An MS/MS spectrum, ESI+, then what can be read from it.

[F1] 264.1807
(81.0700, 4) [C6H9+ loss of C6H17NO5]
(83.0491, 3) [C5H7O+ loss of C7H19NO4]
(95.0491, 3) [C6H7O+ loss of C6H19NO4]
(96.0809, 5) [C6H10N+ loss of C6H16O5]
(98.0965, 35) [C6H12N+ loss of C6H14O5]
(99.0439, 3) [C5H7O2+ loss of C7H19NO3]
(101.0598, 6) [C5H9O2+ loss of C7H17NO3]
(109.0647, 3) [C7H9O+ loss of C5H17NO4]
(113.0600, 3) [C6H9O2+ loss of C6H17NO3]
(113.0837, 7)
(114.0917, 7) [C6H12NO+ loss of C6H14O4]
(116.1071, 8) [C6H14NO+ loss of C6H12O4]
(123.0801, 2)
(131.0704, 3) [C6H11O3+ loss of C6H15NO2]
(138.1280, 6) [C9H16N+ loss of C3H10O5]
(156.1384, 40) [C9H18NO+ loss of C3H8O4]
(165.0914, 4) [C10H13O2+ loss of C2H13NO3]
(169.0861, 3) [C9H13O3+ loss of C3H13NO2]
(174.1490, 56) [C9H20NO2+ loss of C3H6O3]
(176.1068, 3) [C11H14NO+ loss of CH12O4]
(183.0649, 3)
(183.1015, 4) [C10H15O3+ loss of C2H11NO2]
(188.1289, 3) [C9H18NO3+ loss of C3H8O2]
(202.1239, 2)
(204.1025, 3)
(211.0960, 4)
(218.1163, 8)
(219.1136, 3)
(220.1336, 3)
(229.1067, 4)
(246.0919, 2)
(246.1129, 12)
(246.1495, 3)
(246.1701, 50) [C12H24NO4+ loss of H2O]
(247.1086, 2)
(264.1812, 100) [C12H26NO5+ (precursor)]
Call: Ion formula C12H26NO5+; adduct and structure open. (p = 0.96). Eluted at 97 s.

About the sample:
Source given for the study: environmental samples
Acquired on: Q Exactive
Study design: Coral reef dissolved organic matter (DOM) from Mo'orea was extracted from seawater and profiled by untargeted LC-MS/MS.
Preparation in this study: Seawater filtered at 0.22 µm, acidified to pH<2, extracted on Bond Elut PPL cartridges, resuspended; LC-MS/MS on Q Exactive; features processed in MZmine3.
Material: seawater DOM (PPL extract)
Setting: coral reef, Mo'orea
Method: Q Exactive LC-MS/MS, PPL extract
Study: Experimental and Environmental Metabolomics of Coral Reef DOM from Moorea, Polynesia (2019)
